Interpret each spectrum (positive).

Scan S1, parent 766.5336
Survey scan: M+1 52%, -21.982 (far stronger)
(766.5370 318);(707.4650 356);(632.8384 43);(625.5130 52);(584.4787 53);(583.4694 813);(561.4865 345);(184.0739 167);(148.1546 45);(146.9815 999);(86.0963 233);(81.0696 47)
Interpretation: The ion is C41H78NNaO8P+. Class: Glycerophospholipids. RT 9.6 min. CE 30.
Peak formulas, by exact mass: 81.0696 = C6H9+ | 86.0963 = C5H12N+ | 146.9815 = C2H5NaO4P+ | 561.4865 = C36H65O4+ | 766.5370 = C41H78NNaO8P+ (precursor)

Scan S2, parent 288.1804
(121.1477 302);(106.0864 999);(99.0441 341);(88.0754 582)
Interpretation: The ion is C14H26NO5+. RT 9.6 min. CE 30.
Peak formulas, by exact mass: 88.0754 = C4H10NO+ | 99.0441 = C5H7O2+ | 106.0864 = C4H12NO2+

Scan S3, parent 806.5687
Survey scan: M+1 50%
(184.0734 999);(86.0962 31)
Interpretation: Lipid PC 38:6 (C46H80NO8P, [M+H]+); chains and positions are not fixed. RT 9.6 min. CE 30.
Peak formulas, by exact mass: 184.0734 = C5H15NO4P+

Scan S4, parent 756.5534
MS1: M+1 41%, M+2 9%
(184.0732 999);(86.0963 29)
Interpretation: Ion C42H79NO8P+, likely [M+H]+ of C42H78NO8P; structure open. RT 9.6 min. CE 30.
Peak formulas, by exact mass: 184.0732 = C5H15NO4P+

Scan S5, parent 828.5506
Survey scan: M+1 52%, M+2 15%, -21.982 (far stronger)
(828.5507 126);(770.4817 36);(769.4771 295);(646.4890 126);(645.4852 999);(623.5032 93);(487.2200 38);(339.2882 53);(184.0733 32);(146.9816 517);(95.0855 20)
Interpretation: Ion C46H80NNaO8P+, likely [M+Na]+ of C46H80NO8P; structure open. RT 9.6 min. CE 30.
Peak formulas, by exact mass: 146.9816 = C2H5NaO4P+ | 339.2882 = C21H39O3+ | 623.5032 = C41H67O4+ | 769.4771 = C43H71NaO8P+ loss of C3H9N | 828.5507 = C46H80NNaO8P+ (precursor)

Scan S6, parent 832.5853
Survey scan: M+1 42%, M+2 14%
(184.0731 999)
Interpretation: Ion C48H83NO8P+, likely [M+H]+ of C48H82NO8P; structure open. Class: Glycerophospholipids. RT 9.6 min. CE 30.
Peak formulas, by exact mass: 184.0731 = C5H15NO4P+

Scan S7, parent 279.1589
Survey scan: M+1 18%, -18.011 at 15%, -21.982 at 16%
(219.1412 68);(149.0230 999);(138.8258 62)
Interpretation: The ion is C16H23O4+. RT 9.6 min. CE 30.
Structure candidates for C16H22O4 [M+H]+, most likely first: Dibutyl phthalate, CCCCOC(=O)c1ccccc1C(=O)OCCCC: 0.26 | Diisobutyl phthalate, CC(C)COC(=O)c1ccccc1C(=O)OCC(C)C: 0.06 | Octyl hydrogen phthalate, CCCCCCCCOC(=O)c1ccccc1C(=O)O: 0.05 | other: 0.63
Peak formulas, by exact mass: 149.0230 = C8H5O3+

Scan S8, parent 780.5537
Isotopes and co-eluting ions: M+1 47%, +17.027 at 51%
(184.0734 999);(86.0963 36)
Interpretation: Ion C44H79NO8P+, likely [M+H]+ of C44H78NO8P; structure open. RT 9.7 min. CE 30.
Peak formulas, by exact mass: 184.0734 = C5H15NO4P+

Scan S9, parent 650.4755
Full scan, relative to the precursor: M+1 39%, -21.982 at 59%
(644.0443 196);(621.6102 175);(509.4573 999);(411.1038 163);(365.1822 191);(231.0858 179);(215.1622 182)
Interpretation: [M+H]+ of PE 29:0, C34H68NO8P (rule-based lipid annotation). RT 9.7 min. CE 30.

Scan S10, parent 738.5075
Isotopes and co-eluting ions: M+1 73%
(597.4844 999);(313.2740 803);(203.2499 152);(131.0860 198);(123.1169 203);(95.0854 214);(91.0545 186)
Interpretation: Fragments are those of a phosphatidylethanolamine. Mass fits PE 36:5, C41H72NO8P, as [M+H]+. RT 9.7 min. CE 30.
Peak formulas, by exact mass: 91.0545 = C7H7+ | 95.0854 = C7H11+ | 123.1169 = C9H15+ | 131.0860 = C10H11+ | 313.2740 = C19H37O3+

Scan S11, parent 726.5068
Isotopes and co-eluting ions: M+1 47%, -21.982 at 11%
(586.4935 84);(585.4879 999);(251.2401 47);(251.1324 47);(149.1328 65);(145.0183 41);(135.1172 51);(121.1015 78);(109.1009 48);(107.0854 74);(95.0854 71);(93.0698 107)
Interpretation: Lipid: PE 35:4 (C40H72NO8P, [M+H]+). Only the total of carbons and double bonds is known. RT 9.7 min. CE 30.
Peak formulas, by exact mass: 93.0698 = C7H9+ | 95.0854 = C7H11+ | 107.0854 = C8H11+ | 109.1009 = C8H13+ | 121.1015 = C9H13+ | 135.1172 = C10H15+ | 149.1328 = C11H17+ | 585.4879 = C38H65O4+

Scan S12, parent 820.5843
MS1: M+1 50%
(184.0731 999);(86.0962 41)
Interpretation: The ion is C47H83NO8P+. RT 9.7 min. CE 30.
Peak formulas, by exact mass: 86.0962 = C5H12N+ | 184.0731 = C5H15NO4P+

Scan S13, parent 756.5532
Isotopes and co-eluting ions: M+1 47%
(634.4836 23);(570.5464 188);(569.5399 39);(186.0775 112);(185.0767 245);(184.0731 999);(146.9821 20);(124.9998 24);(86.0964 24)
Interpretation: Ion C42H79NO8P+, likely [M+H]+ of C42H78NO8P; structure open. Class: Glycerophospholipids. RT 9.7 min. CE 30.
Peak formulas, by exact mass: 184.0731 = C5H15NO4P+

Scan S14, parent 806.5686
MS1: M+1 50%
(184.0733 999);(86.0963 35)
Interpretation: Lipid PC 38:6 (C46H80NO8P, [M+H]+); chains and positions are not fixed. RT 9.7 min. CE 30.
Peak formulas, by exact mass: 184.0733 = C5H15NO4P+

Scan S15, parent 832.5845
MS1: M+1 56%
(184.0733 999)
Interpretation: Ion C48H83NO8P+, likely [M+H]+ of C48H82NO8P; structure open. Class: Glycerophospholipids. RT 9.7 min. CE 30.
Peak formulas, by exact mass: 184.0733 = C5H15NO4P+

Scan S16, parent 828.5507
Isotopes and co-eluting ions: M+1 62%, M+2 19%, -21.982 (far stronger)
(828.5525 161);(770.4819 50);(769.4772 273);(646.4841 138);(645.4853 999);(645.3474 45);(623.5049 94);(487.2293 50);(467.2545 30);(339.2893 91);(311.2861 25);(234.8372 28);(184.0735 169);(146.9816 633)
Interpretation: Ion C46H80NNaO8P+, likely [M+Na]+ of C46H80NO8P; structure open. Class: Glycerophospholipids. RT 9.7 min. CE 30.
Peak formulas, by exact mass: 146.9816 = C2H5NaO4P+ | 339.2893 = C21H39O3+ | 769.4772 = C43H71NaO8P+ loss of C3H9N | 828.5525 = C46H80NNaO8P+ (precursor)

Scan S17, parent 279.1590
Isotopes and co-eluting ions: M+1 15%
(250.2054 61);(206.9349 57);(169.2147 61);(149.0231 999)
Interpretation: The ion is C16H23O4+. Class: Benzene and substituted derivatives. RT 9.7 min. CE 30.
Structure candidates for C16H22O4 [M+H]+, most likely first: Dibutyl phthalate, CCCCOC(=O)c1ccccc1C(=O)OCCCC: 0.26 | Diisobutyl phthalate, CC(C)COC(=O)c1ccccc1C(=O)OCC(C)C: 0.04 | Octyl hydrogen phthalate, CCCCCCCCOC(=O)c1ccccc1C(=O)O: 0.04 | other: 0.66
Peak formulas, by exact mass: 149.0231 = C8H5O3+

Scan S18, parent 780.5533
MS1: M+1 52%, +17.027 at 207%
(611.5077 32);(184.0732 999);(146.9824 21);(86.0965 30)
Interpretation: Ion C44H79NO8P+, likely [M+H]+ of C44H78NO8P; structure open. Class: Glycerophospholipids. RT 9.8 min. CE 30.
Peak formulas, by exact mass: 184.0732 = C5H15NO4P+

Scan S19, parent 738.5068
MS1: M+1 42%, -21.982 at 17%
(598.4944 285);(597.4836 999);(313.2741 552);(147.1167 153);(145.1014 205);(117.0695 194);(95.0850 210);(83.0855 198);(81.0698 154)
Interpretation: Lipid: PE 36:5 (C41H72NO8P, [M+H]+). Sum composition; the individual chains are not resolved. RT 9.8 min. CE 30.
Peak formulas, by exact mass: 81.0698 = C6H9+ | 83.0855 = C6H11+ | 95.0850 = C7H11+ | 117.0695 = C9H9+ | 145.1014 = C11H13+ | 147.1167 = C11H15+ | 313.2741 = C19H37O3+ | 598.4944 = C35H69NO4P+

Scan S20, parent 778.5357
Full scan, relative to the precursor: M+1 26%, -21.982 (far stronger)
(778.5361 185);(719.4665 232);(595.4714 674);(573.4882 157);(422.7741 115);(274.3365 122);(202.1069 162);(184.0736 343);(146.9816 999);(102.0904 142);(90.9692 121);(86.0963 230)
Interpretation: Ion C42H78NNaO8P+, likely [M+Na]+ of C42H78NO8P; structure open. Class: Glycerophospholipids. RT 9.8 min. CE 30.
Peak formulas, by exact mass: 86.0963 = C5H12N+ | 102.0904 = C5H12NO+ | 146.9816 = C2H5NaO4P+ | 202.1069 = C9H16NO4+ | 573.4882 = C37H65O4+ | 595.4714 = C39H63O4+ | 778.5361 = C42H78NNaO8P+ (precursor)

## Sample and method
Mass spectrometer: Thermo Orbitrap ID-X Tribrid
Run type: pooled QC
Method: positive mode lipidomics, C18
Sample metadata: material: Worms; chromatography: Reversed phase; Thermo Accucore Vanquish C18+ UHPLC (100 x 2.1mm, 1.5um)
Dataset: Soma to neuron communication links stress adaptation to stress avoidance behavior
